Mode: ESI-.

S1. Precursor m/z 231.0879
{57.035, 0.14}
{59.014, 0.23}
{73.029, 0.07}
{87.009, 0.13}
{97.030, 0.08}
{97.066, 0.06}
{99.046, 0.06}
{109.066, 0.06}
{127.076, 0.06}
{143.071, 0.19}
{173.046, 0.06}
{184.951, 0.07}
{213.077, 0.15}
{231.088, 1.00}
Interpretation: Ion formula C10H15O6-; adduct and structure open. Estimated probability 0.99. Elutes at 287 s. Energy setting: 28.
Peaks: m/z 57.035 C3H5O- (loss of C7H10O5) | m/z 59.014 C2H3O2- (loss of C8H12O4) | m/z 73.029 C3H5O2- (loss of C7H10O4) | m/z 87.009 C3H3O3- (loss of C7H12O3) | m/z 97.030 C5H5O2- (loss of C5H10O4) | m/z 97.066 C6H9O- (loss of C4H6O5) | m/z 99.046 C5H7O2- (loss of C5H8O4) | m/z 109.066 C7H9O- (loss of C3H6O5) | m/z 127.076 C7H11O2- (loss of C3H4O4) | m/z 143.071 C7H11O3- (loss of C3H4O3) | m/z 173.046 C7H9O5- (loss of C3H6O) | m/z 213.077 C10H13O5- (loss of H2O) | m/z 231.088 C10H15O6- (precursor)

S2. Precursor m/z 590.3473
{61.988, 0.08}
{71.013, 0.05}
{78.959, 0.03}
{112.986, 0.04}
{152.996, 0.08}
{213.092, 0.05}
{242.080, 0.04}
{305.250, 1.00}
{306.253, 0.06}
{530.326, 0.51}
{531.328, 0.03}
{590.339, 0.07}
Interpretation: [M+HCOO]- of LPC 20:3, C28H52NO7P (rule-based lipid annotation). The chain is known only by its carbons and double bonds. Elutes at 288 s. Energy setting: 28.
Peaks: m/z 71.013 C3H3O2- | m/z 152.996 C3H6O5P- | m/z 213.092 C14H13O2- | m/z 305.250 C20H33O2- | m/z 530.326 C27H49NO7P- (loss of C2H4O2)

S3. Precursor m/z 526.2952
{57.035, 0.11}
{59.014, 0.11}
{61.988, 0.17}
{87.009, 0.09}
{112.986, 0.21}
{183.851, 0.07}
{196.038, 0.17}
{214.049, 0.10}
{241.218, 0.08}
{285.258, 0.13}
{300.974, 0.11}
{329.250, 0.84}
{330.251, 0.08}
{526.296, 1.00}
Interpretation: LPE 22:5, C27H46NO7P, [M-H]-; lysophosphatidylethanolamine by its class-specific fragments. The chain is known only by its carbons and double bonds. Elutes at 288 s. Energy setting: 28.
Peaks: m/z 57.035 C3H5O- | m/z 59.014 C2H3O2- | m/z 87.009 C3H3O3- | m/z 196.038 C5H11NO5P- | m/z 214.049 C5H13NO6P- | m/z 241.218 C15H29O2- | m/z 285.258 C21H33- | m/z 329.250 C22H33O2- (loss of C5H12NO5P) | m/z 526.296 C27H45NO7P- (precursor)

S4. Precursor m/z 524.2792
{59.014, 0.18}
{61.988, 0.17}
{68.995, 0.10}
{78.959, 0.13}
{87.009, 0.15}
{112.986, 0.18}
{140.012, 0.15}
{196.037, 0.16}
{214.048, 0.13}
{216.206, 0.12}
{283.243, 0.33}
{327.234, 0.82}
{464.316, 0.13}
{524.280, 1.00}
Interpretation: [M-H]- of LPE 22:6, C27H44NO7P (rule-based lipid annotation). Elutes at 288 s. Energy setting: 28.
Peaks: m/z 59.014 C2H3O2- | m/z 78.959 O3P- | m/z 87.009 C3H3O3- | m/z 140.012 C2H7NO4P- | m/z 283.243 C21H31- | m/z 327.234 C22H31O2- (loss of C5H12NO5P) | m/z 524.280 C27H43NO7P- (precursor)

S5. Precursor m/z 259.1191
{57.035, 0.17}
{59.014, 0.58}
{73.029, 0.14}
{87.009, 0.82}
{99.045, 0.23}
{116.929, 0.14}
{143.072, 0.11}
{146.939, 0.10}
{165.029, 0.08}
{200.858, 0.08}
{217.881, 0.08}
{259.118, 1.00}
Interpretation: Ion formula C12H19O6-; adduct and structure open. Estimated probability 0.96. Elutes at 288 s. Energy setting: 28.
Peaks: m/z 57.035 C3H5O- | m/z 59.014 C2H3O2- | m/z 73.029 C3H5O2- (loss of C9H14O4) | m/z 87.009 C3H3O3- (loss of C9H16O3) | m/z 99.045 C5H7O2- (loss of C7H12O4) | m/z 143.072 C7H11O3- (loss of C5H8O3) | m/z 259.118 C12H19O6- (precursor)

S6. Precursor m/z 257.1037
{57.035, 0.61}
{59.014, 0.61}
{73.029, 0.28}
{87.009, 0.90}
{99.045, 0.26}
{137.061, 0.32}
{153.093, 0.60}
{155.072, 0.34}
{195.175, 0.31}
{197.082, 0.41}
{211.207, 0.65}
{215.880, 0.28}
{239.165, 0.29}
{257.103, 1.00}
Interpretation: Ion formula C12H17O6-; adduct and structure open. Estimated probability 0.98. Elutes at 289 s. Energy setting: 28.
Peaks: m/z 57.035 C3H5O- | m/z 59.014 C2H3O2- (loss of C10H14O4) | m/z 73.029 C3H5O2- (loss of C9H12O4) | m/z 87.009 C3H3O3- (loss of C9H14O3) | m/z 99.045 C5H7O2- (loss of C7H10O4) | m/z 137.061 C8H9O2- (loss of C4H8O4) | m/z 153.093 C9H13O2- (loss of C3H4O4) | m/z 155.072 C8H11O3- (loss of C4H6O3) | m/z 197.082 C10H13O4- (loss of C2H4O2) | m/z 257.103 C12H17O6- (precursor)

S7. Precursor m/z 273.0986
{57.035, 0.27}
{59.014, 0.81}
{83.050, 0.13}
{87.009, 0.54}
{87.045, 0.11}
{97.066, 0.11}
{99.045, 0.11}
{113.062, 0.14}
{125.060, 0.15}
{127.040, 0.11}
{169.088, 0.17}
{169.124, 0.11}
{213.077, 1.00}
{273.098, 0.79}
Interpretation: Ion formula C12H17O7-; adduct and structure open. Estimated probability 0.99. Elutes at 290 s. Energy setting: 28.
Peaks: m/z 57.035 C3H5O- | m/z 59.014 C2H3O2- | m/z 83.050 C5H7O- (loss of C7H10O6) | m/z 87.009 C3H3O3- (loss of C9H14O4) | m/z 87.045 C4H7O2- (loss of C8H10O5) | m/z 97.066 C6H9O- (loss of C6H8O6) | m/z 99.045 C5H7O2- (loss of C7H10O5) | m/z 113.062 C6H9O2- (loss of C6H8O5) | m/z 125.060 C7H9O2- (loss of C5H8O5) | m/z 127.040 C6H7O3- (loss of C6H10O4) | m/z 169.088 C9H13O3- (loss of C3H4O4) | m/z 213.077 C10H13O5- (loss of C2H4O2) | m/z 273.098 C12H17O7- (precursor)

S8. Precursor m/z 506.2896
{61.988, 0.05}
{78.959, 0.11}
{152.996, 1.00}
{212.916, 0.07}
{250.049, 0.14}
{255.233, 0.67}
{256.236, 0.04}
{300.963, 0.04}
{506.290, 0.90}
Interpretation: Ion C24H45NO8P-, likely [M-H]- of C24H46NO8P; structure open. Likely class: Glycerophospholipids. Estimated probability 0.91. Elutes at 293 s. Energy setting: 28.
Ranked candidates for C24H46NO8P [M-H]-: CCCCCCCCCCCCCCCC(=O)OCC(COP(=O)(O)O)OC(=O)C1CCCN1 (in silico) 7% | CCCCCCCCCCCCCCCC(=O)OCC(O)COP(=O)(O)OCCN=CCC=O (in silico) 5% | C=CC(=O)NCCOP(=O)(O)OCC(O)COC(=O)CCCCCCCCCCCCCCC (in silico) 4% | not listed 84%
Peaks: m/z 78.959 O3P- | m/z 152.996 C3H6O5P- | m/z 250.049 C8H13NO6P- | m/z 255.233 C16H31O2- | m/z 506.290 C24H45NO8P- (precursor)

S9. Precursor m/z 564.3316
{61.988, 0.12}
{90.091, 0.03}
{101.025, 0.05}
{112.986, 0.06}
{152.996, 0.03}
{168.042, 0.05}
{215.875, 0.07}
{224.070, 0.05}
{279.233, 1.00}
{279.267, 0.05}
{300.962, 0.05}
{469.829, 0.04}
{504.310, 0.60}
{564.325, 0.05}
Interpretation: Fragments are those of a lysophosphatidylcholine. Mass fits LPC 18:2, C26H50NO7P, as [M+HCOO]-. Double-bond position and branching are not determined. Elutes at 293 s. Energy setting: 28.
Peaks: m/z 101.025 C4H5O3- | m/z 224.070 C7H15NO5P- | m/z 279.233 C18H31O2- | m/z 504.310 C25H47NO7P- (loss of C2H4O2) | m/z 564.325 C27H51NO9P- (precursor)

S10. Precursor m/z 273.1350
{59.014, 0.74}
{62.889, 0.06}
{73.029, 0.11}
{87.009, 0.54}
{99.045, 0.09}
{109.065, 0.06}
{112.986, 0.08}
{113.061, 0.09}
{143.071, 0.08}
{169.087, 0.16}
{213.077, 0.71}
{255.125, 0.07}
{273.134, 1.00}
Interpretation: Ion formula C13H21O6-; adduct and structure open. Estimated probability 1.00. Elutes at 293 s. Energy setting: 28.
Peaks: m/z 59.014 C2H3O2- | m/z 73.029 C3H5O2- | m/z 87.009 C3H3O3- (loss of C10H18O3) | m/z 99.045 C5H7O2- (loss of C8H14O4) | m/z 109.065 C7H9O- (loss of C6H12O5) | m/z 113.061 C6H9O2- (loss of C7H12O4) | m/z 143.071 C7H11O3- (loss of C6H10O3) | m/z 169.087 C9H13O3- (loss of C4H8O3) | m/z 213.077 C10H13O5- (loss of C3H8O) | m/z 255.125 C13H19O5- (loss of H2O) | m/z 273.134 C13H21O6- (precursor)

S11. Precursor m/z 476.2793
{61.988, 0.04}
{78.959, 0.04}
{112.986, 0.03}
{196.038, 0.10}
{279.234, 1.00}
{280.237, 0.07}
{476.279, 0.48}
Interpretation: Fragments are those of a lysophosphatidylethanolamine. Mass fits LPE 18:2, C23H44NO7P, as [M-H]-. Double-bond position and branching are not determined. Elutes at 294 s. Energy setting: 28.
Peaks: m/z 196.038 C5H11NO5P- | m/z 279.234 C18H31O2- (loss of C5H12NO5P) | m/z 476.279 C23H43NO7P- (precursor)

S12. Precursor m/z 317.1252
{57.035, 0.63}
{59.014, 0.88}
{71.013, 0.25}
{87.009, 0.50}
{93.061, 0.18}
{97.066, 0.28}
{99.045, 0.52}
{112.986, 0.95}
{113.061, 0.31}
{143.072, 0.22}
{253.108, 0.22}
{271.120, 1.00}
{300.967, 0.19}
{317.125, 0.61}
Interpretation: Ion formula C14H21O8-; adduct and structure open. Estimated probability 0.94. Elutes at 294 s. Energy setting: 28.
Peaks: m/z 57.035 C3H5O- | m/z 59.014 C2H3O2- | m/z 87.009 C3H3O3- | m/z 97.066 C6H9O- | m/z 99.045 C5H7O2- | m/z 113.061 C6H9O2- | m/z 143.072 C7H11O3- (loss of C7H10O5) | m/z 253.108 C13H17O5- (loss of CH2O2 + H2O) | m/z 271.120 C13H19O6- (loss of CH2O2) | m/z 317.125 C14H21O8- (precursor)

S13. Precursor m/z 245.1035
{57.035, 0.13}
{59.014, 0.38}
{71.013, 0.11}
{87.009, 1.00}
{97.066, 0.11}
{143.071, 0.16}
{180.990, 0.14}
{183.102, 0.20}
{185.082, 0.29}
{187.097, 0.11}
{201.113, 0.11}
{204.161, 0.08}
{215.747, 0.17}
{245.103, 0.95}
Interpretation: Ion formula C11H17O6-; adduct and structure open. Estimated probability 1.00. Elutes at 295 s. Energy setting: 28.
Peaks: m/z 57.035 C3H5O- (loss of C8H12O5) | m/z 59.014 C2H3O2- (loss of C9H14O4) | m/z 87.009 C3H3O3- (loss of C8H14O3) | m/z 97.066 C6H9O- (loss of C5H8O5) | m/z 143.071 C7H11O3- (loss of C4H6O3) | m/z 183.102 C10H15O3- (loss of CH2O3) | m/z 185.082 C9H13O4- (loss of C2H4O2) | m/z 187.097 C9H15O4- (loss of C2H2O2) | m/z 201.113 C10H17O4- (loss of CO2) | m/z 245.103 C11H17O6- (precursor)

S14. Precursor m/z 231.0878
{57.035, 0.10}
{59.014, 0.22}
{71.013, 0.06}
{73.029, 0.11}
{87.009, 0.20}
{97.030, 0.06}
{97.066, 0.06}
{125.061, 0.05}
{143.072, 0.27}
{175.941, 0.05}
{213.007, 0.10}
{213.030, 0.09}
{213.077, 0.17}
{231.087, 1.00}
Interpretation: Ion formula C10H15O6-; adduct and structure open. Estimated probability 1.00. Elutes at 295 s. Energy setting: 28.
Peaks: m/z 57.035 C3H5O- (loss of C7H10O5) | m/z 59.014 C2H3O2- (loss of C8H12O4) | m/z 71.013 C3H3O2- (loss of C7H12O4) | m/z 73.029 C3H5O2- (loss of C7H10O4) | m/z 87.009 C3H3O3- (loss of C7H12O3) | m/z 97.030 C5H5O2- (loss of C5H10O4) | m/z 97.066 C6H9O- (loss of C4H6O5) | m/z 125.061 C7H9O2- (loss of C3H6O4) | m/z 143.072 C7H11O3- (loss of C3H4O3) | m/z 213.077 C10H13O5- (loss of H2O) | m/z 231.087 C10H15O6- (precursor)

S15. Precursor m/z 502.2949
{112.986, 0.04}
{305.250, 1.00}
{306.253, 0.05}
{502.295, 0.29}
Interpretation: [M-H]- of LPE 20:3, C25H46NO7P (rule-based lipid annotation). Elutes at 298 s. Energy setting: 28.
Peaks: m/z 305.250 C20H33O2- (loss of C5H12NO5P) | m/z 502.295 C25H45NO7P- (precursor)

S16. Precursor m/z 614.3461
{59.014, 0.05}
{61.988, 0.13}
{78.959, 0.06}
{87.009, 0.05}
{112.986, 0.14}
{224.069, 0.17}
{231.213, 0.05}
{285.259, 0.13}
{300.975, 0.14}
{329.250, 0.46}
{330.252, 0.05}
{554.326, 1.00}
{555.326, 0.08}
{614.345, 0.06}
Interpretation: Lipid: LPC 22:5 (C30H52NO7P, [M+HCOO]-). Elutes at 298 s. Energy setting: 28.
Peaks: m/z 59.014 C2H3O2- | m/z 78.959 O3P- | m/z 87.009 C3H3O3- | m/z 224.069 C7H15NO5P- | m/z 231.213 C17H27- | m/z 285.259 C21H33- | m/z 300.975 C10H6O9P- | m/z 329.250 C22H33O2- | m/z 554.326 C29H49NO7P- (loss of C2H4O2) | m/z 614.345 C31H53NO9P- (precursor)

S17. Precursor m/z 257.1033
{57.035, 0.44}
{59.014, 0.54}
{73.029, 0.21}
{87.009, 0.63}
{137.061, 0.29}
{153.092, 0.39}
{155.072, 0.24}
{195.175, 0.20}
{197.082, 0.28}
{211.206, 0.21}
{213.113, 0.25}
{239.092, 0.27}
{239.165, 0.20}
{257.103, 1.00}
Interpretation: Ion formula C12H17O6-; adduct and structure open. Estimated probability 0.99. Elutes at 298 s. Energy setting: 28.
Peaks: m/z 57.035 C3H5O- | m/z 59.014 C2H3O2- (loss of C10H14O4) | m/z 73.029 C3H5O2- (loss of C9H12O4) | m/z 87.009 C3H3O3- (loss of C9H14O3) | m/z 137.061 C8H9O2- (loss of C4H8O4) | m/z 153.092 C9H13O2- (loss of C3H4O4) | m/z 155.072 C8H11O3- (loss of C4H6O3) | m/z 197.082 C10H13O4- (loss of C2H4O2) | m/z 213.113 C11H17O4- (loss of CO2) | m/z 257.103 C12H17O6- (precursor)

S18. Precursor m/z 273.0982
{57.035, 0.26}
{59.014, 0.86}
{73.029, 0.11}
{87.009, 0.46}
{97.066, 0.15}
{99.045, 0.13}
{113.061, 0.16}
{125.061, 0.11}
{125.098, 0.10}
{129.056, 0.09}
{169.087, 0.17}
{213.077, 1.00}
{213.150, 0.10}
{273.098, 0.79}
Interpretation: Ion formula C12H17O7-; adduct and structure open. Estimated probability 0.99. Elutes at 299 s. Energy setting: 28.
Peaks: m/z 57.035 C3H5O- | m/z 59.014 C2H3O2- | m/z 73.029 C3H5O2- | m/z 87.009 C3H3O3- (loss of C9H14O4) | m/z 97.066 C6H9O- (loss of C6H8O6) | m/z 99.045 C5H7O2- (loss of C7H10O5) | m/z 113.061 C6H9O2- (loss of C6H8O5) | m/z 125.061 C7H9O2- (loss of C5H8O5) | m/z 125.098 C8H13O- (loss of C4H4O6) | m/z 129.056 C6H9O3- (loss of C6H8O4) | m/z 169.087 C9H13O3- (loss of C3H4O4) | m/z 213.077 C10H13O5- (loss of C2H4O2) | m/z 273.098 C12H17O7- (precursor)

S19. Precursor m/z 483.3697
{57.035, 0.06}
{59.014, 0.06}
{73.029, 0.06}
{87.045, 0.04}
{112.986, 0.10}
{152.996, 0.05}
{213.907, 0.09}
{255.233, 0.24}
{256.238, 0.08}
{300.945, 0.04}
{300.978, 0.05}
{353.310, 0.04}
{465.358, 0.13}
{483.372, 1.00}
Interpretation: Ion formula C28H51O6-; adduct and structure open. Estimated probability 0.98. Elutes at 300 s. Energy setting: 28.
Peaks: m/z 57.035 C3H5O- | m/z 59.014 C2H3O2- | m/z 73.029 C3H5O2- | m/z 87.045 C4H7O2- | m/z 255.233 C16H31O2- | m/z 465.358 C28H49O5- (loss of H2O) | m/z 483.372 C28H51O6- (precursor)

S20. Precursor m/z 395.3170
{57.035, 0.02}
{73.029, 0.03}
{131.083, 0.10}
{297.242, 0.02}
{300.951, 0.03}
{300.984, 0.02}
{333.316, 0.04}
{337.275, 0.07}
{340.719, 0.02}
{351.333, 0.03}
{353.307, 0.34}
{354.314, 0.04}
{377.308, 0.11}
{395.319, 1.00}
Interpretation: Ion formula C24H43O4-; adduct and structure open. Estimated probability 1.00. Elutes at 300 s. Energy setting: 28.
Peaks: m/z 57.035 C3H5O- | m/z 73.029 C3H5O2- | m/z 333.316 C23H41O- (loss of CH2O3) | m/z 337.275 C21H37O3- (loss of C3H6O) | m/z 353.307 C22H41O3- (loss of C2H2O) | m/z 377.308 C24H41O3- (loss of H2O) | m/z 395.319 C24H43O4- (precursor)

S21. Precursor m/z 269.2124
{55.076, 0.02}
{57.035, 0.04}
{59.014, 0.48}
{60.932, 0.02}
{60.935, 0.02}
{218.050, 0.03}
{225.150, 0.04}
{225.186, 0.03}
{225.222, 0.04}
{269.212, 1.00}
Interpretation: Ion formula C16H29O3-; adduct and structure open. Estimated probability 0.99. Elutes at 301 s. Energy setting: 28.
Peaks: m/z 57.035 C3H5O- | m/z 59.014 C2H3O2- | m/z 225.150 C13H21O3- (loss of C3H8) | m/z 225.186 C14H25O2- (loss of C2H4O) | m/z 269.212 C16H29O3- (precursor)

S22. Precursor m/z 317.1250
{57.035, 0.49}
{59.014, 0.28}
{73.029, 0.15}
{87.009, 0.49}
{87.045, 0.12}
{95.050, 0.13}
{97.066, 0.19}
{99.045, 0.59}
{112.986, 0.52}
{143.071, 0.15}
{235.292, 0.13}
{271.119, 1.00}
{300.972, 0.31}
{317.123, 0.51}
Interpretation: Ion formula C14H21O8-; adduct and structure open. Estimated probability 0.94. Elutes at 302 s. Energy setting: 28.
Peaks: m/z 57.035 C3H5O- | m/z 59.014 C2H3O2- | m/z 73.029 C3H5O2- | m/z 87.009 C3H3O3- | m/z 87.045 C4H7O2- | m/z 95.050 C6H7O- | m/z 97.066 C6H9O- | m/z 99.045 C5H7O2- | m/z 143.071 C7H11O3- (loss of C7H10O5) | m/z 271.119 C13H19O6- (loss of CH2O2) | m/z 317.123 C14H21O8- (precursor)

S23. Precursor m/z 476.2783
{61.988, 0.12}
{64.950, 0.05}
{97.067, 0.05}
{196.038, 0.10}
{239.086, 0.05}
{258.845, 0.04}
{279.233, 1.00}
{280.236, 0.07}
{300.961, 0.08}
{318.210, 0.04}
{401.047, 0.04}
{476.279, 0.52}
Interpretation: [M-H]- of LPE 18:2, C23H44NO7P (rule-based lipid annotation). Double-bond position and branching are not determined. Elutes at 302 s. Energy setting: 28.
Peaks: m/z 97.067 C6H9O- | m/z 196.038 C5H11NO5P- | m/z 279.233 C18H31O2- (loss of C5H12NO5P) | m/z 476.279 C23H43NO7P- (precursor)

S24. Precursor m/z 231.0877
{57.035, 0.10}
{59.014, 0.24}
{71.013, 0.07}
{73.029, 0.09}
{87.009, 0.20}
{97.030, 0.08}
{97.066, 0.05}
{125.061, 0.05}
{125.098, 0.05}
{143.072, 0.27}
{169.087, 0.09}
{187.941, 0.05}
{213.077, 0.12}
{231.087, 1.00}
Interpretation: Ion formula C10H15O6-; adduct and structure open. Estimated probability 1.00. Elutes at 304 s. Energy setting: 28.
Peaks: m/z 57.035 C3H5O- (loss of C7H10O5) | m/z 59.014 C2H3O2- (loss of C8H12O4) | m/z 71.013 C3H3O2- (loss of C7H12O4) | m/z 73.029 C3H5O2- (loss of C7H10O4) | m/z 87.009 C3H3O3- (loss of C7H12O3) | m/z 97.030 C5H5O2- (loss of C5H10O4) | m/z 97.066 C6H9O- (loss of C4H6O5) | m/z 125.061 C7H9O2- (loss of C3H6O4) | m/z 125.098 C8H13O- (loss of C2H2O5) | m/z 143.072 C7H11O3- (loss of C3H4O3) | m/z 169.087 C9H13O3- (loss of CH2O3) | m/z 213.077 C10H13O5- (loss of H2O) | m/z 231.087 C10H15O6- (precursor)

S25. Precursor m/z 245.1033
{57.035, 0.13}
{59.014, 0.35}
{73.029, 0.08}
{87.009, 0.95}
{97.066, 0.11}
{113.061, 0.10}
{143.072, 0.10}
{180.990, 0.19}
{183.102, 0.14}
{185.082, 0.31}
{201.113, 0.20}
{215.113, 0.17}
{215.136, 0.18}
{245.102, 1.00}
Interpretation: Ion formula C11H17O6-; adduct and structure open. Estimated probability 1.00. Elutes at 304 s. Energy setting: 28.
Peaks: m/z 57.035 C3H5O- (loss of C8H12O5) | m/z 59.014 C2H3O2- (loss of C9H14O4) | m/z 87.009 C3H3O3- (loss of C8H14O3) | m/z 97.066 C6H9O- (loss of C5H8O5) | m/z 113.061 C6H9O2- (loss of C5H8O4) | m/z 143.072 C7H11O3- (loss of C4H6O3) | m/z 183.102 C10H15O3- (loss of CH2O3) | m/z 185.082 C9H13O4- (loss of C2H4O2) | m/z 201.113 C10H17O4- (loss of CO2) | m/z 245.102 C11H17O6- (precursor)

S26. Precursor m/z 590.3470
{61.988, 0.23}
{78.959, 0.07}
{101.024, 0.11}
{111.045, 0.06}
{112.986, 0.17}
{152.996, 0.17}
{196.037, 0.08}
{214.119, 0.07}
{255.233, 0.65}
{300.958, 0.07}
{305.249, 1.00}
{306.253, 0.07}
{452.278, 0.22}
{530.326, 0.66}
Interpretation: LPC 20:3, C28H52NO7P, [M+HCOO]-; lysophosphatidylcholine by its class-specific fragments. The chain is known only by its carbons and double bonds. Elutes at 305 s. Energy setting: 28.
Peaks: m/z 78.959 O3P- | m/z 101.024 C4H5O3- | m/z 111.045 C6H7O2- | m/z 152.996 C3H6O5P- | m/z 196.037 C5H11NO5P- | m/z 255.233 C16H31O2- | m/z 305.249 C20H33O2- | m/z 452.278 C21H43NO7P- (loss of C8H10O2) | m/z 530.326 C27H49NO7P- (loss of C2H4O2)

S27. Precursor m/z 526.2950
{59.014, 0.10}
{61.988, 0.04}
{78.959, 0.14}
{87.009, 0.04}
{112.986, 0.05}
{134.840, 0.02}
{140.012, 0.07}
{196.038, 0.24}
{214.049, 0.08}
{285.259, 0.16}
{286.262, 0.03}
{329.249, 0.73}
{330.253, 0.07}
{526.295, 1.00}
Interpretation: Level 3: LPE 22:5 | C27H46NO7P | [M-H]-. Double-bond position and branching are not determined. Elutes at 305 s. Energy setting: 28.
Peaks: m/z 59.014 C2H3O2- | m/z 78.959 O3P- | m/z 87.009 C3H3O3- | m/z 140.012 C2H7NO4P- | m/z 196.038 C5H11NO5P- | m/z 214.049 C5H13NO6P- | m/z 285.259 C21H33- | m/z 329.249 C22H33O2- (loss of C5H12NO5P) | m/z 526.295 C27H45NO7P- (precursor)

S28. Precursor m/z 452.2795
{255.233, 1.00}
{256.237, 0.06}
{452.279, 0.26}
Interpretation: Level 3: LPE 16:0 | C21H44NO7P | [M-H]-. May be an in-source fragment of S26. Elutes at 305 s. Energy setting: 28.
Peaks: m/z 255.233 C16H31O2- (loss of C5H12NO5P) | m/z 452.279 C21H43NO7P- (precursor)

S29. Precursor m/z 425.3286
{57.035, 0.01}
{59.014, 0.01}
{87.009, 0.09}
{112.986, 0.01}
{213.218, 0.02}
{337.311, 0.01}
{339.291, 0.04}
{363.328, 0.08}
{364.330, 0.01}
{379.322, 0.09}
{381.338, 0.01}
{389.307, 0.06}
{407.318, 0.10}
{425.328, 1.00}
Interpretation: Ion formula C25H45O5-; adduct and structure open. Estimated probability 0.99. Elutes at 306 s. Energy setting: 28.
Peaks: m/z 57.035 C3H5O- | m/z 59.014 C2H3O2- | m/z 87.009 C3H3O3- | m/z 337.311 C22H41O2- (loss of C3H4O3) | m/z 339.291 C21H39O3- (loss of C4H6O2) | m/z 363.328 C24H43O2- (loss of CH2O3) | m/z 379.322 C24H43O3- (loss of CH2O2) | m/z 381.338 C24H45O3- (loss of CO2) | m/z 389.307 C25H41O3- (loss of 2 H2O) | m/z 407.318 C25H43O4- (loss of H2O) | m/z 425.328 C25H45O5- (precursor)

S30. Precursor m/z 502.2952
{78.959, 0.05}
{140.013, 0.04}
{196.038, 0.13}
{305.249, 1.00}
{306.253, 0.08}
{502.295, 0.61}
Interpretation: Level 3: LPE 20:3 | C25H46NO7P | [M-H]-. The chain is known only by its carbons and double bonds. Elutes at 306 s. Energy setting: 28.
Peaks: m/z 78.959 O3P- | m/z 196.038 C5H11NO5P- | m/z 305.249 C20H33O2- (loss of C5H12NO5P) | m/z 502.295 C25H45NO7P- (precursor)

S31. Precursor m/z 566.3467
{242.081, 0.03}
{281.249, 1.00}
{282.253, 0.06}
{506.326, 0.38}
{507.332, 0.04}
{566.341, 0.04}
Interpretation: Fragments are those of a lysophosphatidylcholine. Mass fits LPC 18:1, C26H52NO7P, as [M+HCOO]-. Double-bond position and branching are not determined. Elutes at 306 s. Energy setting: 28.
Peaks: m/z 281.249 C18H33O2- | m/z 506.326 C25H49NO7P- (loss of C2H4O2) | m/z 566.341 C27H53NO9P- (precursor)

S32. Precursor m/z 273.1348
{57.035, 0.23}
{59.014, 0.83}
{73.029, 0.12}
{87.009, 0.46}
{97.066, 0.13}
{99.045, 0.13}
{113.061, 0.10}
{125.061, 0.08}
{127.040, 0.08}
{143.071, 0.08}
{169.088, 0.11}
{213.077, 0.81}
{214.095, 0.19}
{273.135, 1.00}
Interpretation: Ion formula C13H21O6-; adduct and structure open. Estimated probability 1.00. Elutes at 306 s. Energy setting: 28.
Peaks: m/z 57.035 C3H5O- | m/z 59.014 C2H3O2- | m/z 73.029 C3H5O2- | m/z 87.009 C3H3O3- (loss of C10H18O3) | m/z 97.066 C6H9O- (loss of C7H12O5) | m/z 99.045 C5H7O2- (loss of C8H14O4) | m/z 113.061 C6H9O2- (loss of C7H12O4) | m/z 125.061 C7H9O2- (loss of C6H12O4) | m/z 127.040 C6H7O3- (loss of C7H14O3) | m/z 143.071 C7H11O3- (loss of C6H10O3) | m/z 169.088 C9H13O3- (loss of C4H8O3) | m/z 213.077 C10H13O5- (loss of C3H8O) | m/z 273.135 C13H21O6- (precursor)

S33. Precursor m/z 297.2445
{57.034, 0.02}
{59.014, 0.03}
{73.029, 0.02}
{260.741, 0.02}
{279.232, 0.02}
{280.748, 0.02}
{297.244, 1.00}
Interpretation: Ion formula C18H33O3-; adduct and structure open. Estimated probability 0.95. Elutes at 307 s. Energy setting: 28.
Peaks: m/z 57.034 C3H5O- | m/z 59.014 C2H3O2- | m/z 73.029 C3H5O2- | m/z 279.232 C18H31O2- (loss of H2O) | m/z 297.244 C18H33O3- (precursor)

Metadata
Organism or sample type: Mus musculus
Acquired on: Thermo Q Exactive HF hybrid Orbitrap
Material: liver
Medium: standard chow diet
Project: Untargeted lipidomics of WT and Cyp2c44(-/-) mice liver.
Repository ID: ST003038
